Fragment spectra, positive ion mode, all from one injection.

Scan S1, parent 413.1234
SMALL (≤ 8 %): [130.0496 [C5H8NO3+], 131.0080, 200.1993, 172.0429 [C7H10NO2S+], 158.0262 [C6H8NO2S+], 130.9247]
MEDIUM (8–33 %): [200.0371 [C8H10NO3S+], 278.0691, 218.0479 [C8H12NO4S+ (C7H9N5O2 lost)], 341.0305]
LARGE (> 33 %): [136.0614 [C5H6N5+], 242.0478 [C10H12NO4S+ (C5H9N5O2 lost)], 224.0372 [C10H10NO3S+ (C5H11N5O3 lost)], 260.0583 [C10H14NO5S+ (C5H7N5O lost)]]
ID: Likely formula C15H20N6O6S ([M+H]+, ion C15H21N6O6S+). Elutes at 1.8 min.
Possible structures for C15H20N6O6S [M+H]+ (probability): CC(=O)NC(CSCC1OC(n2cnc3c(N)ncnc32)C(O)C1O)C(=O)O (in silico), p=0.19; none of these, p=0.81

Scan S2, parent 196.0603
SMALL (≤ 8 %): [54.9054, 130.9242, 120.0964, 168.0649 [C8H10NO3+ (CO lost)], 54.8973, 130.9391, 130.8979, 131.0186, 130.9669, 54.9016, 130.9836, 93.8633, 94.8910, 130.9558, 142.9250, 54.9174, 130.8873, 93.8787, 172.9379, 131.0812, 170.9756, 131.0266, 138.8216, 131.0362]
MEDIUM (8–33 %): [54.8937]
LARGE (> 33 %): [121.0281 [C7H5O2+ (C2H5NO2 lost)]]
ID: Ion formula C9H10NO4+; adduct and structure open. Elutes at 3.3 min.

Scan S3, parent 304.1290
SMALL (≤ 8 %): [147.0760 [C5H11N2O3+ (C10H7NO lost)], 259.1071 [C14H15N2O3+ (CH3NO lost)], 258.1235 [C14H16N3O2+ (CH2O2 lost)], 175.0865]
MEDIUM (8–33 %): [129.0655 [C5H9N2O2+ (C10H9NO2 lost)], 241.0969 [C14H13N2O2+ (CH5NO2 lost)]]
LARGE (> 33 %): [130.0647 [C9H8N+ (C6H10N2O4 lost)], 287.1022 [C15H15N2O4+ (NH3 lost)], 286.1181 [C15H16N3O3+ (H2O lost)], 158.0597 [C10H8NO+ (C5H10N2O3 lost)]]
ID: Likely formula C15H17N3O4 ([M+H]+, ion C15H18N3O4+). Class: Carboxylic acids and derivatives. Elutes at 5.2 min.
Possible structures for C15H17N3O4 [M+H]+ (probability): indol-3-ylacetylglutamine, NC(=O)CCC(NC(=O)Cc1c[nH]c2ccccc12)C(=O)O, p=0.38; NC(=O)CCC(NC(=O)Cc1cc2ccccc2[nH]1)C(=O)O, p=0.04; none of these, p=0.58

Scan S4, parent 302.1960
SMALL (≤ 8 %): [145.0494 [C6H9O4+ (C9H19NO lost)], 95.0850, 93.8658, 270.2215]
MEDIUM (8–33 %): [141.0906 [C8H13O2+ (C7H15NO3 lost)], 81.0695 [C6H9+], 159.1013 [C8H15O3+ (C7H13NO2 lost)], 285.1226]
LARGE (> 33 %): [243.1222 [C12H19O5+ (C3H9N lost)], 99.0801 [C6H11O+]]
ID: Ion formula C15H28NO5+; adduct and structure open. Elutes at 5.1 min.

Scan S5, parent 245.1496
MEDIUM (8–33 %): [147.0760 [C5H11N2O3+ (C6H10O lost)]]
LARGE (> 33 %): [228.1227 [C11H18NO4+ (NH3 lost)], 130.0495 [C5H8NO3+ (C6H13NO lost)], 129.0655 [C5H9N2O2+ (C6H12O2 lost)], 227.1386 [C11H19N2O3+ (H2O lost)]]
ID: Likely formula C11H20N2O4 ([M+H]+, ion C11H21N2O4+). Elutes at 5.4 min.
Possible structures for C11H20N2O4 [M+H]+ (probability): isocaproylglutamine, CC(C)CCC(=O)NC(CCC(N)=O)C(=O)O, p=0.08; hexanoylglutamine, CCCCCC(=O)NC(CCC(N)=O)C(=O)O, p=0.07; none of these, p=0.85

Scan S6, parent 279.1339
SMALL (≤ 8 %): [143.0811 [C6H11N2O2+ (C8H8O2 lost)], 120.0802, 270.2005]
LARGE (> 33 %): [144.0652 [C6H10NO3+ (C8H9NO lost)], 262.1071 [C14H16NO4+ (NH3 lost)], 247.1073 [C13H15N2O3+ (CH4O lost)]]
ID: Likely formula C14H18N2O4 ([M+H]+, ion C14H19N2O4+). Class: Carboxylic acids and derivatives. Elutes at 5.8 min.
Possible structures for C14H18N2O4 [M+H]+ (probability): COC(=O)C(CCC(N)=O)NC(=O)Cc1ccccc1 (in silico), p=0.23; none of these, p=0.77

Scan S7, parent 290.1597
SMALL (≤ 8 %): [85.0279 [C4H5O2+], 200.1994, 144.1016, 270.2022, 130.9778, 130.9664]
MEDIUM (8–33 %): [111.0437 [C6H7O2+ (C7H17NO4 lost)], 129.0543 [C6H9O3+ (C7H15NO3 lost)], 101.0594 [C5H9O2+ (C8H15NO4 lost)]]
LARGE (> 33 %): [213.0754 [C10H13O5+ (C3H11NO lost)], 231.0860 [C10H15O6+ (C3H9N lost)]]
ID: Ion formula C13H24NO6+; adduct and structure open. Elutes at 2.2 min.

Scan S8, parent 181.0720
SMALL (≤ 8 %): [133.0312, 69.0330 [C4H5O+ (C3H4N4O lost)], 181.0717 [C7H9N4O2+ precursor], 130.8492]
MEDIUM (8–33 %): [142.0608 [C5H8N3O2+ (C2HN lost)], 150.0294 [C6H4N3O2+ (CH5N lost)], 168.0398]
LARGE (> 33 %): [124.0502 [C5H6N3O+ (C2H3NO lost)], 138.0658 [C6H8N3O+ (HNCO lost)], 163.0421]
ID: Likely formula C7H8N4O2 ([M+H]+, ion C7H9N4O2+). Elutes at 1.0 min.
Possible structures for C7H8N4O2 [M+H]+ (probability): 1-methyl-8-methylidene-7,9-dihydro-3H-purine-2,6-dione, C=C1Nc2[nH]c(=O)n(C)c(=O)c2N1, p=0.08; Paraxanthine, Cn1c(O)nc2ncn(C)c2c1=O, p=0.07; 1,9-dimethyl-3H-purine-2,6-dione, Cn1c(=O)[nH]c2c(ncn2C)c1=O, p=0.05; 1-methyl-4a,8a-dihydropteridine-2,4-dione, CN1C(=O)NC(=O)C2N=CC=NC21, p=0.05; none of these, p=0.75

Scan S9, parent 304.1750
SMALL (≤ 8 %): [97.0644 [C6H9O+], 115.0750 [C6H11O2+ (C8H15NO4 lost)]]
MEDIUM (8–33 %): [143.0699 [C7H11O3+ (C7H15NO3 lost)]]
LARGE (> 33 %): [227.0910 [C11H15O5+ (C3H11NO lost)], 125.0594 [C7H9O2+ (C7H17NO4 lost)], 245.1016 [C11H17O6+ (C3H9N lost)]]
ID: Ion formula C14H26NO6+; adduct and structure open. Elutes at 3.8 min.

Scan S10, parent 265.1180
SMALL (≤ 8 %): [147.0761 [C5H11N2O3+ (C8H6O lost)], 136.0754 [C8H10NO+ (C5H7NO3 lost)], 84.0441 [C4H6NO+ (C9H11NO3 lost)], 219.1125]
MEDIUM (8–33 %): [129.0656 [C5H9N2O2+ (C8H8O2 lost)]]
LARGE (> 33 %): [130.0495 [C5H8NO3+ (C8H9NO lost)], 248.0915 [C13H14NO4+ (NH3 lost)], 247.1075 [C13H15N2O3+ (H2O lost)]]
ID: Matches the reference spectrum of Phenylacetylglutamine. Formula C13H16N2O4, ion [M+H]+, structure NC(=O)CCC(NC(=O)Cc1ccccc1)C(=O)O. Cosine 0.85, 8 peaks. Elutes at 4.8 min.

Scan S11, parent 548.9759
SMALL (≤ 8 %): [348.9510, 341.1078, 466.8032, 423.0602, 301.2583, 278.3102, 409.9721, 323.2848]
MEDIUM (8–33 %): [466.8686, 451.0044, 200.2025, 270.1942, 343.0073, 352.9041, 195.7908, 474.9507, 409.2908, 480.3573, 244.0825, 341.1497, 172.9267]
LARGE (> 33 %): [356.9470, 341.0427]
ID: Not annotated. Elutes at 1.1 min.

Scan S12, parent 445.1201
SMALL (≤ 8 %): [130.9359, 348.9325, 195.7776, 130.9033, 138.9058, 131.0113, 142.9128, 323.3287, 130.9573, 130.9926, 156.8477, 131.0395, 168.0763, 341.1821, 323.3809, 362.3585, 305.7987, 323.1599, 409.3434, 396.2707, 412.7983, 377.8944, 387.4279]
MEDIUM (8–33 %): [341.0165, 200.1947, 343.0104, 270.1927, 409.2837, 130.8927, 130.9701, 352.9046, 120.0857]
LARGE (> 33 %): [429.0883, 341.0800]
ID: Not annotated. Elutes at 3.1 min.

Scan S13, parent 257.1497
SMALL (≤ 8 %): [239.1389 [C12H19N2O3+ (H2O lost)], 111.0803 [C7H11O+ (C5H10N2O3 lost)], 128.1068 [C7H14NO+ (C5H7NO3 lost)], 101.0708, 84.0442]
MEDIUM (8–33 %): [130.0496 [C5H8NO3+ (C7H13NO lost)], 129.0656 [C5H9N2O2+ (C7H12O2 lost)], 212.1281 [C11H18NO3+ (CH3NO lost)], 147.0762 [C5H11N2O3+ (C7H10O lost)]]
LARGE (> 33 %): [240.1228 [C12H18NO4+ (NH3 lost)]]
ID: Likely formula C12H20N2O4 ([M+H]+, ion C12H21N2O4+). Class: Carboxylic acids and derivatives. Elutes at 5.7 min.

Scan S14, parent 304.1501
SMALL (≤ 8 %): [131.0465, 130.9566, 120.0922, 93.8717, 195.8157, 145.0605 [C5H9N2O3+ (C7H13NO3 lost)], 195.7667, 195.8957, 93.8784, 94.8880, 131.0813 [C5H11N2O2+ (C7H11NO4 lost)], 131.1225, 189.1214, 172.9319, 131.0708 [C6H11O3+ (C6H11N3O3 lost)], 93.9495, 170.9770, 131.0043, 93.9250, 130.9847, 130.9780, 282.8950, 93.9046, 109.0713, 142.9184, 165.9841]
MEDIUM (8–33 %): [240.1340 [C11H18N3O3+ (CH2O2 + H2O lost)], 258.1436 [C11H20N3O4+ (CH2O2 lost)], 173.0559 [C6H9N2O4+ (C6H13NO2 lost)], 132.1016 [C6H14NO2+ (C6H8N2O4 lost)], 200.1943, 270.2077, 93.8973, 131.0225]
LARGE (> 33 %): [286.1393 [C12H20N3O5+ (H2O lost)], 268.1287 [C12H18N3O4+ (2 H2O lost)]]
ID: Likely formula C12H21N3O6 ([M+H]+, ion C12H22N3O6+). Elutes at 3.7 min.

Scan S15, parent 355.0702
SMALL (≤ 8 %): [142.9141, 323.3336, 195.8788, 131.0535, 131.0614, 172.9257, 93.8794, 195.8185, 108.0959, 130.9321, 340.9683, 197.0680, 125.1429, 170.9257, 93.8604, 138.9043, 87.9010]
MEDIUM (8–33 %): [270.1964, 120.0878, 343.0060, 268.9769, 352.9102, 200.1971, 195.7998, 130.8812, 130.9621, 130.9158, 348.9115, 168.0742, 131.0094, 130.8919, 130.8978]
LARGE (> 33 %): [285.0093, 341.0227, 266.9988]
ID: No annotation. Elutes at 2.9 min.

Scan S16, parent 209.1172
SMALL (≤ 8 %): [200.1912, 195.8385, 120.0874, 54.9289, 131.0831, 54.9476, 94.8834, 191.1426, 195.9210, 93.9030, 93.8901, 54.9199, 93.9170, 130.9967, 191.0698, 54.9321, 195.9884, 163.0757 [C10H11O2+ (C2H6O lost)], 195.8578, 177.0546, 131.0072, 179.0698 [C10H11O3+ (C2H6 lost)], 142.9144]
MEDIUM (8–33 %): [54.8908, 54.9122, 54.8956, 54.9239, 54.9005, 149.0957 [C10H13O+ (C2H4O2 lost)], 54.9355, 54.9076, 145.1007 [C11H13+ (CH2O2 + H2O lost)], 131.0238, 195.7723, 93.8759]
LARGE (> 33 %): [191.1064 [C12H15O2+ (H2O lost)]]
ID: Ion formula C12H17O3+; adduct and structure open. Elutes at 6.0 min.

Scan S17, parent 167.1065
SMALL (≤ 8 %): [79.0539 [C6H7+ (C4H8O2 lost)], 93.0695 [C7H9+ (C3H6O2 lost)], 123.0801 [C8H11O+ (C2H4O lost)], 111.0800, 105.0695, 131.0853]
MEDIUM (8–33 %): [107.0852 [C8H11+ (C2H4O2 lost)], 121.1009 [C9H13+ (CH2O2 lost)]]
LARGE (> 33 %): [149.0958 [C10H13O+ (H2O lost)]]
ID: Ion formula C10H15O2+; adduct and structure open. Elutes at 5.4 min.

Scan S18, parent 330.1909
SMALL (≤ 8 %): [133.0644 [C9H9O+ (C7H19NO5 lost)], 225.1119 [C12H17O4+ (C4H11NO2 lost)], 271.1173 [C13H19O6+ (C3H9N lost)], 144.1016]
MEDIUM (8–33 %): [169.0856 [C9H13O3+ (C7H15NO3 lost)], 105.0696 [C8H9+]]
LARGE (> 33 %): [151.0751 [C9H11O2+ (C7H17NO4 lost)], 253.1068 [C13H17O5+ (C3H11NO lost)], 123.0801 [C8H11O+]]
ID: Ion formula C16H28NO6+; adduct and structure open. Elutes at 4.9 min.

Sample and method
Organism or sample type: Homo sapiens
MS platform: LTQ Orbitrap
Material: urine
Method: positive ionization, DDA, LTQ Orbitrap
Time: 48 h
Treatment: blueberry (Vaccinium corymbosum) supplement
Project: FBMN Bilberry Blueberry Intervention Human Trial Urine
Accession: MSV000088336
